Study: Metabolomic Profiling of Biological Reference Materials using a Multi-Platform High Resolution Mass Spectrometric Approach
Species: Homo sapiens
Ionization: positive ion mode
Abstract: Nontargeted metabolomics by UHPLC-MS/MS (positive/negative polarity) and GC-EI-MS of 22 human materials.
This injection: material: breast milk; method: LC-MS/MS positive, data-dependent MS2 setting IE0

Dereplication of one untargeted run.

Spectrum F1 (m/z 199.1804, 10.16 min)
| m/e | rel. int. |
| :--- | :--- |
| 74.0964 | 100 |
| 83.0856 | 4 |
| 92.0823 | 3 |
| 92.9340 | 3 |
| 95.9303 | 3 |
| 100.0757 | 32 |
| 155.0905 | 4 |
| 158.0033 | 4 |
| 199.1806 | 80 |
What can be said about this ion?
Ion C11H23N2O+, likely [M+H]+ of C11H22N2O; structure open. Likely class: Organic carbonic acids and derivatives. Confidence 0.94.
Chance of each structure for C11H22N2O [M+H]+: 3-cyclohexyl-1,1-diethylurea, CCN(CC)C(=O)NC1CCCCC1, p=20%; other, p=80%
Peaks: 199.1806: precursor; 100.0757: C5H10NO+ (loss of C6H13N); 83.0856: C6H11+; 74.0964: C4H12N+

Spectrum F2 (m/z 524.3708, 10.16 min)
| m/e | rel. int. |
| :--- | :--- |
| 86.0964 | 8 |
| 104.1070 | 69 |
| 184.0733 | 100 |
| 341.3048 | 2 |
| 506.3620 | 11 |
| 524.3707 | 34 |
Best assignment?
Lipid: LPC 18:0 (C26H54NO7P, [M+H]+). The spectrum gives chain length, not branching or attachment site.
Peaks: 524.3707: precursor; 506.3620: C26H53NO6P+ (loss of H2O); 184.0733: C5H15NO4P+; 104.1070: C5H14NO+; 86.0964: C5H12N+

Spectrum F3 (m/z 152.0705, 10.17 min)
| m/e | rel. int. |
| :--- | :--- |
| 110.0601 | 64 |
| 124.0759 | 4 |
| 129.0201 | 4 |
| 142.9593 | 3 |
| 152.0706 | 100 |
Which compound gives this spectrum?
Ion C8H10NO2+, likely [M+H]+ of C8H9NO2; structure open. Confidence 0.97.
Chance of each structure for C8H9NO2 [M+H]+: 3-Acetamidophenol, CC(=O)Nc1cccc(O)c1, p=27%; Acetaminophen, CC(=O)Nc1ccc(O)cc1, p=5%; other, p=68%
Peaks: 152.0706: precursor; 124.0759: C7H10NO+ (loss of CO); 110.0601: C6H8NO+ (loss of C2H2O)

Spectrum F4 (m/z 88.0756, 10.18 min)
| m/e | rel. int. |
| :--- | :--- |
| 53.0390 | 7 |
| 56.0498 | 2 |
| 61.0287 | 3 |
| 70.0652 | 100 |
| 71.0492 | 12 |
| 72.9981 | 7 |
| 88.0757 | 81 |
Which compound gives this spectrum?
Ion C4H10NO+, likely [M+H]+ of C4H9NO; structure open. Confidence 0.96.
Chance of each structure for C4H9NO [M+H]+: 3-iminobutan-2-ol, CC(=N)C(C)O, p=10%; 4-iminobutan-2-ol, CC(O)CC=N, p=8%; 4-iminobutan-1-ol, N=CCCCO, p=5%; other, p=77%
Peaks: 88.0757: precursor; 71.0492: C4H7O+ (loss of NH3); 70.0652: C4H8N+ (loss of H2O); 53.0390: C4H5+ (loss of H2O + NH3)

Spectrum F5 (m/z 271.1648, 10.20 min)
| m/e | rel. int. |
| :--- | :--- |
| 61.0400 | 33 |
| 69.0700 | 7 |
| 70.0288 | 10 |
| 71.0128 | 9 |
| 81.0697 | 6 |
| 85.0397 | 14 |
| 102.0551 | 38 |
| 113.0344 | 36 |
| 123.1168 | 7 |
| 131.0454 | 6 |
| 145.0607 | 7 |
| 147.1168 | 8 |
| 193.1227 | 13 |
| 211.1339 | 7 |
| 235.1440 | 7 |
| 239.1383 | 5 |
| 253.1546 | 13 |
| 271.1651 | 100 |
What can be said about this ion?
Best ion formula, uncertain: C13H23N2O4+. Confidence 0.66.
Peaks: 271.1651: precursor; 253.1546: C13H21N2O3+ (loss of H2O); 239.1383: C12H19N2O3+ (loss of CH4O); 235.1440: C13H19N2O2+ (loss of 2 H2O); 193.1227: C12H17O2+ (loss of CH6N2O2); 147.1168: C11H15+; 145.0607: C5H9N2O3+; 131.0454: C4H7N2O3+; 123.1168: C9H15+; 113.0344: C4H5N2O2+; 102.0551: C4H8NO2+; 85.0397: C3H5N2O+; 81.0697: C6H9+; 71.0128: C3H3O2+; 70.0288: C3H4NO+; 69.0700: C5H9+

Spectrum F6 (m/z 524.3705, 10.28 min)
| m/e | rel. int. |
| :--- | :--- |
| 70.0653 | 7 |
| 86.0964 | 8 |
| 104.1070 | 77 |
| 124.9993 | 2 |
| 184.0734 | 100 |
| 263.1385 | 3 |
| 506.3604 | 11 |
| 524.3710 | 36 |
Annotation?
lysophosphatidylcholine; LPC 18:0; C26H54NO7P; [M+H]+.
Peaks: 524.3710: precursor; 506.3604: C26H53NO6P+ (loss of H2O); 184.0734: C5H15NO4P+; 104.1070: C5H14NO+; 86.0964: C5H12N+; 70.0653: C4H8N+

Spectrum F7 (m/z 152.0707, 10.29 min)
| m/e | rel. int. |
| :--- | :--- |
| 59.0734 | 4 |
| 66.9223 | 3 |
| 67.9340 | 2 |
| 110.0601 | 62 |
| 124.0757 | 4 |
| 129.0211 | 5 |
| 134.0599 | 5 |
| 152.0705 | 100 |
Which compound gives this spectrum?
Composition C8H10NO2+; not identified further. Confidence 1.00.
Peaks: 152.0705: precursor; 134.0599: C8H8NO+ (loss of H2O); 124.0757: C7H10NO+ (loss of CO); 110.0601: C6H8NO+ (loss of C2H2O)

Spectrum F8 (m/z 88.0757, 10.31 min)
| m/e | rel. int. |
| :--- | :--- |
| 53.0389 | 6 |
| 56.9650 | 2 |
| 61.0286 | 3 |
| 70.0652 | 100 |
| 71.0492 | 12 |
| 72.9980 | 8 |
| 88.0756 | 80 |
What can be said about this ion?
Ion C4H10NO+, likely [M+H]+ of C4H9NO; structure open. Confidence 0.96.
Chance of each structure for C4H9NO [M+H]+: 3-iminobutan-2-ol, CC(=N)C(C)O, p=10%; 4-iminobutan-2-ol, CC(O)CC=N, p=8%; 4-iminobutan-1-ol, N=CCCCO, p=5%; other, p=77%
Peaks: 88.0756: precursor; 71.0492: C4H7O+ (loss of NH3); 70.0652: C4H8N+ (loss of H2O); 53.0389: C4H5+ (loss of H2O + NH3)

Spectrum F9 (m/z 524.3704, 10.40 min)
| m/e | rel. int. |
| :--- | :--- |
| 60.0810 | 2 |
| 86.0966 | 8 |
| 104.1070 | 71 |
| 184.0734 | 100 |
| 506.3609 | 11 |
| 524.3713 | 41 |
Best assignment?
Lipid: LPC 18:0 (C26H54NO7P, [M+H]+). The spectrum gives chain length, not branching or attachment site.
Peaks: 524.3713: precursor; 506.3609: C26H53NO6P+ (loss of H2O); 184.0734: C5H15NO4P+; 104.1070: C5H14NO+; 86.0966: C5H12N+

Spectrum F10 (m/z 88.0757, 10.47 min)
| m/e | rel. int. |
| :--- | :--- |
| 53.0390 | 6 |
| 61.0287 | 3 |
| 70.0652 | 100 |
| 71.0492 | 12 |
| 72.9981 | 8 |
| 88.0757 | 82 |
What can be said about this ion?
Ion C4H10NO+, likely [M+H]+ of C4H9NO; structure open. Confidence 0.96.
Chance of each structure for C4H9NO [M+H]+: 3-iminobutan-2-ol, CC(=N)C(C)O, p=10%; 4-iminobutan-2-ol, CC(O)CC=N, p=8%; 4-iminobutan-1-ol, N=CCCCO, p=5%; other, p=77%
Peaks: 88.0757: precursor; 71.0492: C4H7O+ (loss of NH3); 70.0652: C4H8N+ (loss of H2O); 53.0390: C4H5+ (loss of H2O + NH3)

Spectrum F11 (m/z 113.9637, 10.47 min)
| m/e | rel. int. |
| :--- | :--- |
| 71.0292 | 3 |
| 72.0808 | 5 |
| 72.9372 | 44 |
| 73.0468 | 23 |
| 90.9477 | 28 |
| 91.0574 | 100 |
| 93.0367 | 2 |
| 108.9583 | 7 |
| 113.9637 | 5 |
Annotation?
Unknown.

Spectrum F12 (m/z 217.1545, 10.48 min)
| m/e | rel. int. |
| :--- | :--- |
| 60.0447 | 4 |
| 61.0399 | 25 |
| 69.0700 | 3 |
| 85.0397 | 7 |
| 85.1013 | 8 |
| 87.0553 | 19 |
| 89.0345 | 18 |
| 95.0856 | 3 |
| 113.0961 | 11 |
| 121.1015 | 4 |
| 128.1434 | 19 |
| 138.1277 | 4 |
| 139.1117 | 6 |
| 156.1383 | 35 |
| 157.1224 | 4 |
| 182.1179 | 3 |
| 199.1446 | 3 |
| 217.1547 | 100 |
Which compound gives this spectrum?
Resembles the [M+NH4]+ spectrum of prima-1 (O=C1C2CCN(CC2)C1(CO)CO, m/z 203.1390); the precursor differs by +CH2. Ion C10H21N2O3+, neutral C10H17NO3. Probably one more CH2 (methylated form or homolog); the site is not known.
Peaks: 217.1547: precursor; 199.1446: C10H19N2O2+ (loss of H2O); 182.1179: C10H16NO2+ (loss of H2O + NH3); 157.1224: C9H17O2+ (loss of CH4N2O); 156.1383: C9H18NO+ (loss of CH3NO2); 139.1117: C9H15O+ (loss of CH6N2O2); 138.1277: C9H16N+ (loss of CH5NO3); 128.1434: C8H18N+ (loss of C2H3NO3); 121.1015: C9H13+ (loss of CH8N2O3); 113.0961: C7H13O+; 95.0856: C7H11+; 89.0345: C2H5N2O2+; 87.0553: C3H7N2O+; 85.1013: C6H13+; 85.0397: C3H5N2O+; 69.0700: C5H9+; 60.0447: C2H6NO+

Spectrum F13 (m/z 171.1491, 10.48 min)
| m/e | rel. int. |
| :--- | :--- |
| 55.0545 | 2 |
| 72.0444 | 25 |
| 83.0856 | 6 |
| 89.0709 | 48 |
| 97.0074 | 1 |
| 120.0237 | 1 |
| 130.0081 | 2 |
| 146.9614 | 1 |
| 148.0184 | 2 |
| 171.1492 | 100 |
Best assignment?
Ion C9H19N2O+, likely [M+H]+ of C9H18N2O; structure open. Confidence 0.93.
Chance of each structure for C9H18N2O [M+H]+: 3-Cyclohexyl-1,1-dimethylurea, CN(C)C(=O)NC1CCCCC1, p=38%; other, p=62%
Peaks: 171.1492: precursor; 89.0709: C3H9N2O+ (loss of C6H10); 83.0856: C6H11+ (loss of C3H8N2O); 72.0444: C3H6NO+ (loss of C6H13N); 55.0545: C4H7+

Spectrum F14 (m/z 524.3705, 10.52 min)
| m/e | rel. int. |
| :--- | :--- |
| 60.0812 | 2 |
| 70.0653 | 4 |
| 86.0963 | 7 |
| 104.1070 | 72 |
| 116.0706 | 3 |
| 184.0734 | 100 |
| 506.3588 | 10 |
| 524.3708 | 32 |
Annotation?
[M+H]+ of LPC 18:0, C26H54NO7P (rule-based lipid annotation).
Peaks: 524.3708: precursor; 506.3588: C26H53NO6P+ (loss of H2O); 184.0734: C5H15NO4P+; 104.1070: C5H14NO+; 86.0963: C5H12N+

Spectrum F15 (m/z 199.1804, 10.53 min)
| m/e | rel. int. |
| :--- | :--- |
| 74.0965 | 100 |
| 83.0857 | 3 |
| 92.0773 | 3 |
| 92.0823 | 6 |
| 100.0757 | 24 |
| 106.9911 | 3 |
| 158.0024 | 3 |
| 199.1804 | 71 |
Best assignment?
Ion C11H23N2O+, likely [M+H]+ of C11H22N2O; structure open. Likely class: Organic carbonic acids and derivatives. Confidence 0.94.
Chance of each structure for C11H22N2O [M+H]+: 3-cyclohexyl-1,1-diethylurea, CCN(CC)C(=O)NC1CCCCC1, p=20%; other, p=80%
Peaks: 199.1804: precursor; 100.0757: C5H10NO+ (loss of C6H13N); 74.0965: C4H12N+

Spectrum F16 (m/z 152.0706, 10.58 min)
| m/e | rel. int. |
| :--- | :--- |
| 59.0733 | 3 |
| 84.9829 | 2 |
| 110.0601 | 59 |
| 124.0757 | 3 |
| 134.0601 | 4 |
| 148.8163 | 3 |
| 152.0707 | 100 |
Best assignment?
Composition C8H10NO2+; not identified further. Confidence 1.00.
Peaks: 152.0707: precursor; 134.0601: C8H8NO+ (loss of H2O); 124.0757: C7H10NO+ (loss of CO); 110.0601: C6H8NO+ (loss of C2H2O)

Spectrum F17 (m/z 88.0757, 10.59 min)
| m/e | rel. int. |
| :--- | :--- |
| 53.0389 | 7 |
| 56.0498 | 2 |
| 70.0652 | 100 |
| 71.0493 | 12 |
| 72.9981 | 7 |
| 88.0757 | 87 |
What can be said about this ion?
Ion C4H10NO+, likely [M+H]+ of C4H9NO; structure open. Confidence 0.96.
Chance of each structure for C4H9NO [M+H]+: 3-iminobutan-2-ol, CC(=N)C(C)O, p=10%; 4-iminobutan-2-ol, CC(O)CC=N, p=8%; 4-iminobutan-1-ol, N=CCCCO, p=5%; other, p=77%
Peaks: 88.0757: precursor; 71.0493: C4H7O+ (loss of NH3); 70.0652: C4H8N+ (loss of H2O); 53.0389: C4H5+ (loss of H2O + NH3)

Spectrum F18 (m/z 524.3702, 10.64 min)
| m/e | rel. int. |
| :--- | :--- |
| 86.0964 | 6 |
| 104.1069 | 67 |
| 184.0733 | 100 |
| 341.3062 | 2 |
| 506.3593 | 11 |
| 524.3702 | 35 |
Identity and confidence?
LPC 18:0, C26H54NO7P, [M+H]+; lysophosphatidylcholine by its class-specific fragments. The spectrum gives chain length, not branching or attachment site.
Peaks: 524.3702: precursor; 506.3593: C26H53NO6P+ (loss of H2O); 184.0733: C5H15NO4P+; 104.1069: C5H14NO+; 86.0964: C5H12N+

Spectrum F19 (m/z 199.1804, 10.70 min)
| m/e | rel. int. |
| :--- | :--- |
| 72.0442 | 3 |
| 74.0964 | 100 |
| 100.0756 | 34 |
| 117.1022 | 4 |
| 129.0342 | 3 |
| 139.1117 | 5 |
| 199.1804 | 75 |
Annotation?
Ion C11H23N2O+, likely [M+H]+ of C11H22N2O; structure open. Likely class: Organic carbonic acids and derivatives. Confidence 0.95.
Chance of each structure for C11H22N2O [M+H]+: 3-cyclohexyl-1,1-diethylurea, CCN(CC)C(=O)NC1CCCCC1, p=20%; other, p=80%
Peaks: 199.1804: precursor; 139.1117: C9H15O+ (loss of C2H8N2); 117.1022: C5H13N2O+ (loss of C6H10); 100.0756: C5H10NO+ (loss of C6H13N); 74.0964: C4H12N+

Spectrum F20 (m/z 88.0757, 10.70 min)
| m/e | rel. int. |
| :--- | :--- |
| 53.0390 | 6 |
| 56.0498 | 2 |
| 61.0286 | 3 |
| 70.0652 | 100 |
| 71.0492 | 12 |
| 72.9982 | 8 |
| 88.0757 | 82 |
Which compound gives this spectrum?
Ion C4H10NO+, likely [M+H]+ of C4H9NO; structure open. Confidence 0.96.
Chance of each structure for C4H9NO [M+H]+: 3-iminobutan-2-ol, CC(=N)C(C)O, p=10%; 4-iminobutan-2-ol, CC(O)CC=N, p=8%; 4-iminobutan-1-ol, N=CCCCO, p=5%; other, p=77%
Peaks: 88.0757: precursor; 71.0492: C4H7O+ (loss of NH3); 70.0652: C4H8N+ (loss of H2O); 53.0390: C4H5+ (loss of H2O + NH3)

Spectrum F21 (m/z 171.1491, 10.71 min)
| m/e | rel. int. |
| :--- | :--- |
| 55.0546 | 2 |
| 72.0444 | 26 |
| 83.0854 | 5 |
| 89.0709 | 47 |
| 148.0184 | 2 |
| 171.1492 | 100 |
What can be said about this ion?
Ion C9H19N2O+, likely [M+H]+ of C9H18N2O; structure open. Confidence 0.90.
Chance of each structure for C9H18N2O [M+H]+: 3-Cyclohexyl-1,1-dimethylurea, CN(C)C(=O)NC1CCCCC1, p=28%; other, p=72%
Peaks: 171.1492: precursor; 89.0709: C3H9N2O+ (loss of C6H10); 83.0854: C6H11+ (loss of C3H8N2O); 72.0444: C3H6NO+ (loss of C6H13N); 55.0546: C4H7+

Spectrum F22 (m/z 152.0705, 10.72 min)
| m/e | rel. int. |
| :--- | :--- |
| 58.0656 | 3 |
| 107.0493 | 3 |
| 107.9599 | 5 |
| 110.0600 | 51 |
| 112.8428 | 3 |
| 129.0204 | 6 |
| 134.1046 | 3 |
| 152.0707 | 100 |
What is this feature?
Composition C8H10NO2+; not identified further. Confidence 1.00.
Chance of each structure for C8H9NO2 [M+H]+: Acetaminophen, CC(=O)Nc1ccc(O)cc1, p=14%; other, p=86%
Peaks: 152.0707: precursor; 110.0600: C6H8NO+ (loss of C2H2O); 107.0493: C7H7O+ (loss of CH3NO)

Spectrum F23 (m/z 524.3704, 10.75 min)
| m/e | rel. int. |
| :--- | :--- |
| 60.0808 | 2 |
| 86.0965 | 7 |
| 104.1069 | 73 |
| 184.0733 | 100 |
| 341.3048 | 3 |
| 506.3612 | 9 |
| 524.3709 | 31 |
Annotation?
Fragments are those of a lysophosphatidylcholine. Mass fits LPC 18:0, C26H54NO7P, as [M+H]+.
Peaks: 524.3709: precursor; 506.3612: C26H53NO6P+ (loss of H2O); 184.0733: C5H15NO4P+; 104.1069: C5H14NO+; 86.0965: C5H12N+

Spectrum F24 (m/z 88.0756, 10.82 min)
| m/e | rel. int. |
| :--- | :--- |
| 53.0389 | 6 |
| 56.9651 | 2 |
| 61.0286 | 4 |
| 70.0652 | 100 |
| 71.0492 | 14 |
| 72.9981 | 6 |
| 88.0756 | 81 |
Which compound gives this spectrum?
Ion C4H10NO+, likely [M+H]+ of C4H9NO; structure open. Confidence 0.96.
Chance of each structure for C4H9NO [M+H]+: 3-iminobutan-2-ol, CC(=N)C(C)O, p=10%; 4-iminobutan-2-ol, CC(O)CC=N, p=8%; 4-iminobutan-1-ol, N=CCCCO, p=5%; other, p=77%
Peaks: 88.0756: precursor; 71.0492: C4H7O+ (loss of NH3); 70.0652: C4H8N+ (loss of H2O); 53.0389: C4H5+ (loss of H2O + NH3)

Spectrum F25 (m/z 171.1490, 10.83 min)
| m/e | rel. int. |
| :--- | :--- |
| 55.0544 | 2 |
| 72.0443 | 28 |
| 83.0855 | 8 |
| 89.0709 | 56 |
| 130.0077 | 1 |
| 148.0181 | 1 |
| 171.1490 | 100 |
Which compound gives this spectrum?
Ion C9H19N2O+, likely [M+H]+ of C9H18N2O; structure open. Confidence 0.90.
Chance of each structure for C9H18N2O [M+H]+: 3-Cyclohexyl-1,1-dimethylurea, CN(C)C(=O)NC1CCCCC1, p=28%; other, p=72%
Peaks: 171.1490: precursor; 89.0709: C3H9N2O+ (loss of C6H10); 83.0855: C6H11+ (loss of C3H8N2O); 72.0443: C3H6NO+ (loss of C6H13N)

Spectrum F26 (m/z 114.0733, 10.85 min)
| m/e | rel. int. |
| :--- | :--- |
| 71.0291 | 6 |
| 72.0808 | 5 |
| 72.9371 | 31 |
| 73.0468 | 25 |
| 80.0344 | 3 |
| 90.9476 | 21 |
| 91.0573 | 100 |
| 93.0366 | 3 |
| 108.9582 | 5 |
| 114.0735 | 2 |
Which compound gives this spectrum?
Unknown.

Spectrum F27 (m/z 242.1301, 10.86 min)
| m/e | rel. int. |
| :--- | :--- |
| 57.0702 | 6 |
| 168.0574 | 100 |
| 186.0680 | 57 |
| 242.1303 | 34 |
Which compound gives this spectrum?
threo-Dihydrobupropion, CC(NC(C)(C)C)C(O)c1cccc(Cl)c1; C13H20ClNO, [M+H]+. No standard was run. Likely class: Benzene and substituted derivatives. Confidence 0.97.
Chance of each structure for C13H20ClNO [M+H]+: threo-Dihydrobupropion, CC(NC(C)(C)C)C(O)c1cccc(Cl)c1, p=97%; other, p=3%
Peaks: 242.1303: precursor; 186.0680: C9H13ClNO+ from *NC(C)C(O)c1cccc(Cl)c1; 168.0574: C9H11ClN+ (loss of C4H10O); 57.0702: C4H9+ from *C(C)(C)C

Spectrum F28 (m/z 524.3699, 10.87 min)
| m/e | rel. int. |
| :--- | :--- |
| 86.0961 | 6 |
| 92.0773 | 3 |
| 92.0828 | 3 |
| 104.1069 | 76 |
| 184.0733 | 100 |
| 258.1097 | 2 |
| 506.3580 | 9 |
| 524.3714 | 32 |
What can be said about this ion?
Lipid: LPC 18:0 (C26H54NO7P, [M+H]+). The spectrum gives chain length, not branching or attachment site.
Peaks: 524.3714: precursor; 184.0733: C5H15NO4P+; 104.1069: C5H14NO+; 86.0961: C5H12N+

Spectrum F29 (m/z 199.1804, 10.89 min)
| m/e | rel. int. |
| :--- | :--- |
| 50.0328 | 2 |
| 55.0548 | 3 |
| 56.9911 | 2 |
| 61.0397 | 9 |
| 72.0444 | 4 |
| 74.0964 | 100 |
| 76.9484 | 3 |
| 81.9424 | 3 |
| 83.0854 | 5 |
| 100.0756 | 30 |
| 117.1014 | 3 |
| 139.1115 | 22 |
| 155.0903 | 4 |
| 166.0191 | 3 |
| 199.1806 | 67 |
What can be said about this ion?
Ion C11H23N2O+, likely [M+H]+ of C11H22N2O; structure open. Likely class: Organic carbonic acids and derivatives. Confidence 0.93.
Chance of each structure for C11H22N2O [M+H]+: 3-cyclohexyl-1,1-diethylurea, CCN(CC)C(=O)NC1CCCCC1, p=20%; other, p=80%
Peaks: 199.1806: precursor; 139.1115: C9H15O+ (loss of C2H8N2); 100.0756: C5H10NO+ (loss of C6H13N); 83.0854: C6H11+; 74.0964: C4H12N+
